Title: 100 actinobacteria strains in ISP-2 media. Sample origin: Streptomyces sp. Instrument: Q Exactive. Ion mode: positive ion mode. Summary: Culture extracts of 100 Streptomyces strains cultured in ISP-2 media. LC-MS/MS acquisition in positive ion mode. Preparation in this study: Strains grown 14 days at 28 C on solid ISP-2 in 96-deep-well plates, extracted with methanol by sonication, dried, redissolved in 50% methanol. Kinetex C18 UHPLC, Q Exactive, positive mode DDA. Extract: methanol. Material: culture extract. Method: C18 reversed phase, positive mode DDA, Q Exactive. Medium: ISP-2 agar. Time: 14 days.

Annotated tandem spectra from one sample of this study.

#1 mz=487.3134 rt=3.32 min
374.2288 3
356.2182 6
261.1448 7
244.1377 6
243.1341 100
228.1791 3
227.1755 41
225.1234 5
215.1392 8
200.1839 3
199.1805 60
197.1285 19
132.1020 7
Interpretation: Ion C23H43N4O7+, likely [M+H]+ of C23H42N4O7; structure open. Confidence 0.96.
Assigned peaks: m/z 356.2182 C17H30N3O5+; m/z 261.1448 C11H21N2O5+; m/z 243.1341 C11H19N2O4+; m/z 227.1755 C12H23N2O2+; m/z 225.1234 C11H17N2O3+; m/z 215.1392 C10H19N2O3+; m/z 199.1805 C11H23N2O+; m/z 197.1285 C10H17N2O2+; m/z 132.1020 C6H14NO2+

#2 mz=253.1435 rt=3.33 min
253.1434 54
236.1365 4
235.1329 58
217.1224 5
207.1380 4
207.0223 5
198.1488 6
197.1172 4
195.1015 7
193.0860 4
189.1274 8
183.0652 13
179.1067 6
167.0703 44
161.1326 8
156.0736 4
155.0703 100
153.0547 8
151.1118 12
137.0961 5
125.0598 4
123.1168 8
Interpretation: Composition C14H21O4+; not identified further. Confidence 0.99.
Assigned peaks: m/z 253.1434 precursor; m/z 235.1329 C14H19O3+ loss of H2O; m/z 217.1224 C14H17O2+ loss of 2 H2O; m/z 207.1380 C13H19O2+ loss of CH2O2; m/z 197.1172 C11H17O3+ loss of C3H4O; m/z 195.1015 C11H15O3+ loss of C3H6O; m/z 193.0860 C11H13O3+ loss of C3H8O; m/z 189.1274 C13H17O+ loss of CH2O2 + H2O; m/z 183.0652 C9H11O4+ loss of C5H10; m/z 179.1067 C11H15O2+ loss of C3H6O2; m/z 167.0703 C9H11O3+ loss of C5H10O; m/z 161.1326 C12H17+ loss of C2H4O4; m/z 155.0703 C8H11O3+ loss of C6H10O; m/z 153.0547 C8H9O3+; m/z 151.1118 C10H15O+; m/z 137.0961 C9H13O+; m/z 123.1168 C9H15+

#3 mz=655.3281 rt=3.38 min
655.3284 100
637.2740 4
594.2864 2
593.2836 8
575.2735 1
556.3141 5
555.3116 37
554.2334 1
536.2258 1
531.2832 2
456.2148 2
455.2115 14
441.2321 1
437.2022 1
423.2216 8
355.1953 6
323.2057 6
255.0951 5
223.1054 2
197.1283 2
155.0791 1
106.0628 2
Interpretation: Ion C27H48N6NaO11+, likely [M+Na]+ of C27H48N6O11; structure open. Class: Fatty Acyls. Confidence 0.96.
Assigned peaks: m/z 655.3284 precursor; m/z 255.0951 C9H16N2NaO5+; m/z 223.1054 C9H16N2NaO3+; m/z 197.1283 C10H17N2O2+; m/z 106.0628 C5H9NNa+

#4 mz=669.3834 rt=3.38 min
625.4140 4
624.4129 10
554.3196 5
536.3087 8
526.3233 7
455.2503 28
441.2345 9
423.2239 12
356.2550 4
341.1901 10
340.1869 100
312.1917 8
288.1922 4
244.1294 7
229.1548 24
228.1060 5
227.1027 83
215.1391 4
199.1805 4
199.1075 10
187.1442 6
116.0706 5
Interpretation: Unknown.

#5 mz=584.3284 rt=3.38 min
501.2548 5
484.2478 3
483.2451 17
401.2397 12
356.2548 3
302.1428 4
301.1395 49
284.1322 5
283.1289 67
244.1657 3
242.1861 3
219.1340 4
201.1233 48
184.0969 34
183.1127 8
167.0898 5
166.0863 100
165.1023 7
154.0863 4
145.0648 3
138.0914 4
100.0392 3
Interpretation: Composition C27H46N5O9+; not identified further. Confidence 0.97.
Assigned peaks: m/z 501.2548 C22H37N4O9+ loss of C5H9N; m/z 483.2451 C22H35N4O8+; m/z 401.2397 C18H33N4O6+; m/z 301.1395 C13H21N2O6+; m/z 283.1289 C13H19N2O5+; m/z 219.1340 C9H19N2O4+; m/z 201.1233 C9H17N2O3+; m/z 184.0969 C9H14NO3+; m/z 183.1127 C9H15N2O2+; m/z 166.0863 C9H12NO2+; m/z 165.1023 C9H13N2O+

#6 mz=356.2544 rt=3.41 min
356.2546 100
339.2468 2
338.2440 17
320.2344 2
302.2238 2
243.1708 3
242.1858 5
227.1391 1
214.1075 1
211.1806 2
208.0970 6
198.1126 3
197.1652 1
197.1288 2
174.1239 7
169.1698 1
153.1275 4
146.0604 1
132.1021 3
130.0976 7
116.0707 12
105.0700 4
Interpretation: Composition C18H34N3O4+; not identified further. Confidence 0.93.
Assigned peaks: m/z 356.2546 precursor; m/z 338.2440 C18H32N3O3+ loss of H2O; m/z 320.2344 C18H30N3O2+ loss of 2 H2O; m/z 302.2238 C18H28N3O+ loss of 3 H2O; m/z 243.1708 C12H23N2O3+; m/z 242.1858 C12H24N3O2+; m/z 227.1391 C11H19N2O3+; m/z 214.1075 C10H16NO4+; m/z 211.1806 C12H23N2O+; m/z 198.1126 C10H16NO3+; m/z 197.1652 C11H21N2O+; m/z 197.1288 C10H17N2O2+; m/z 174.1239 C7H16N3O2+; m/z 169.1698 C10H21N2+; m/z 153.1275 C10H17O+; m/z 146.0604 C9H8NO+; m/z 132.1021 C6H14NO2+; m/z 130.0976 C5H12N3O+; m/z 116.0707 C5H10NO2+; m/z 105.0700 C8H9+

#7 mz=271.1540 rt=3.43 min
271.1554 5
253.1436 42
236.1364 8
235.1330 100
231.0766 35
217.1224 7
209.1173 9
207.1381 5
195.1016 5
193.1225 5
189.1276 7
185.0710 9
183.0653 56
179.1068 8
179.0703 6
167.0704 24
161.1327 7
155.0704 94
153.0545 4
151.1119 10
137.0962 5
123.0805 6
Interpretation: Composition C14H23O5+; not identified further. Class: Pyrans. Confidence 1.00.
Assigned peaks: m/z 271.1554 precursor; m/z 253.1436 C14H21O4+ loss of H2O; m/z 235.1330 C14H19O3+ loss of 2 H2O; m/z 217.1224 C14H17O2+ loss of 3 H2O; m/z 209.1173 C12H17O3+ loss of C2H6O2; m/z 207.1381 C13H19O2+ loss of CH2O2 + H2O; m/z 195.1016 C11H15O3+ loss of C3H8O2; m/z 193.1225 C12H17O2+ loss of C2H6O3; m/z 189.1276 C13H17O+ loss of CH6O4; m/z 183.0653 C9H11O4+ loss of C5H12O; m/z 179.1068 C11H15O2+ loss of C3H8O3; m/z 167.0704 C9H11O3+; m/z 161.1327 C12H17+; m/z 155.0704 C8H11O3+; m/z 153.0545 C8H9O3+; m/z 151.1119 C10H15O+; m/z 137.0962 C9H13O+; m/z 123.0805 C8H11O+

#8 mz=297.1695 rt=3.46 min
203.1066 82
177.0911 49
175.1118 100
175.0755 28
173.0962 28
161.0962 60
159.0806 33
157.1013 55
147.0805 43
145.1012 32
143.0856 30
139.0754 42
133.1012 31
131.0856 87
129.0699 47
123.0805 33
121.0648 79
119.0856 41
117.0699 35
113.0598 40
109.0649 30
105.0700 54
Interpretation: Composition C16H25O5+; not identified further. Confidence 1.00.
Assigned peaks: m/z 203.1066 C13H15O2+ loss of C3H10O3; m/z 177.0911 C11H13O2+; m/z 175.1118 C12H15O+; m/z 161.0962 C11H13O+; m/z 159.0806 C11H11O+; m/z 157.1013 C12H13+; m/z 147.0805 C10H11O+; m/z 145.1012 C11H13+; m/z 143.0856 C11H11+; m/z 139.0754 C8H11O2+; m/z 133.1012 C10H13+; m/z 131.0856 C10H11+; m/z 129.0699 C10H9+; m/z 123.0805 C8H11O+; m/z 121.0648 C8H9O+; m/z 119.0856 C9H11+; m/z 117.0699 C9H9+; m/z 113.0598 C6H9O2+; m/z 109.0649 C7H9O+; m/z 105.0700 C8H9+

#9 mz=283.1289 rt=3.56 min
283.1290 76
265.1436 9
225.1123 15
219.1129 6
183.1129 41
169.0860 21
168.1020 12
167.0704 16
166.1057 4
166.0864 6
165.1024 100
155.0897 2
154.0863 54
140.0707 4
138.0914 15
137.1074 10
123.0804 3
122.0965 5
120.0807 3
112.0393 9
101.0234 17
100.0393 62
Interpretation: Composition C13H19N2O5+; not identified further. Confidence 0.97.
Assigned peaks: m/z 283.1290 precursor; m/z 225.1123 C12H17O4+ loss of CH2N2O; m/z 219.1129 C12H15N2O2+ loss of CH2O2 + H2O; m/z 183.1129 C9H15N2O2+; m/z 169.0860 C9H13O3+; m/z 168.1020 C9H14NO2+; m/z 167.0704 C9H11O3+; m/z 166.0864 C9H12NO2+; m/z 165.1024 C9H13N2O+; m/z 154.0863 C8H12NO2+; m/z 138.0914 C8H12NO+; m/z 137.1074 C8H13N2+; m/z 122.0965 C8H12N+; m/z 112.0393 C5H6NO2+; m/z 101.0234 C4H5O3+; m/z 100.0393 C4H6NO2+

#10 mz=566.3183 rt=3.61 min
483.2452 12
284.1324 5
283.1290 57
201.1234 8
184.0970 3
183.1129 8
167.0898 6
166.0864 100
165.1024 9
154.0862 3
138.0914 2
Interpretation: Composition C27H44N5O8+; not identified further. This ion alone may not settle the call. Confidence 0.94.
Assigned peaks: m/z 483.2452 C22H35N4O8+ loss of C5H9N; m/z 283.1290 C13H19N2O5+; m/z 201.1234 C9H17N2O3+; m/z 183.1129 C9H15N2O2+; m/z 166.0864 C9H12NO2+; m/z 165.1024 C9H13N2O+

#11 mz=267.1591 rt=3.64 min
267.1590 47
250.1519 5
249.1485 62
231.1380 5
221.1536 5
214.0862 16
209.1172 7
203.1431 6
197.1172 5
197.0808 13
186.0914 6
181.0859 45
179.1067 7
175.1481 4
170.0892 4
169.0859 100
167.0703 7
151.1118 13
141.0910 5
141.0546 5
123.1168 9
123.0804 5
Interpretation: Composition C15H23O4+; not identified further. Confidence 1.00.
Assigned peaks: m/z 267.1590 precursor; m/z 249.1485 C15H21O3+ loss of H2O; m/z 231.1380 C15H19O2+ loss of 2 H2O; m/z 221.1536 C14H21O2+ loss of CH2O2; m/z 209.1172 C12H17O3+ loss of C3H6O; m/z 203.1431 C14H19O+ loss of CH2O2 + H2O; m/z 197.1172 C11H17O3+ loss of C4H6O; m/z 197.0808 C10H13O4+ loss of C5H10; m/z 181.0859 C10H13O3+ loss of C5H10O; m/z 179.1067 C11H15O2+ loss of C4H8O2; m/z 175.1481 C13H19+ loss of C2H4O4; m/z 169.0859 C9H13O3+ loss of C6H10O; m/z 167.0703 C9H11O3+; m/z 151.1118 C10H15O+; m/z 141.0910 C8H13O2+; m/z 141.0546 C7H9O3+; m/z 123.1168 C9H15+; m/z 123.0804 C8H11O+

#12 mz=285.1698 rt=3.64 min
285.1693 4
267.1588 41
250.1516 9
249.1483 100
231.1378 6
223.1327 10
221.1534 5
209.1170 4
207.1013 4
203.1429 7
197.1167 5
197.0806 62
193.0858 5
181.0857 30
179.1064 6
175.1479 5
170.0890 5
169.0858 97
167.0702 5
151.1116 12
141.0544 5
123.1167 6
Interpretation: Composition C15H25O5+; not identified further. Confidence 1.00.
Assigned peaks: m/z 285.1693 precursor; m/z 267.1588 C15H23O4+ loss of H2O; m/z 249.1483 C15H21O3+ loss of 2 H2O; m/z 231.1378 C15H19O2+ loss of 3 H2O; m/z 223.1327 C13H19O3+ loss of C2H6O2; m/z 221.1534 C14H21O2+ loss of CH2O2 + H2O; m/z 207.1013 C12H15O3+ loss of C3H10O2; m/z 203.1429 C14H19O+ loss of CH6O4; m/z 197.1167 C11H17O3+ loss of C4H8O2; m/z 197.0806 C10H13O4+ loss of C5H12O; m/z 181.0857 C10H13O3+; m/z 179.1064 C11H15O2+; m/z 175.1479 C13H19+; m/z 169.0858 C9H13O3+; m/z 167.0702 C9H11O3+; m/z 151.1116 C10H15O+; m/z 141.0544 C7H9O3+; m/z 123.1167 C9H15+
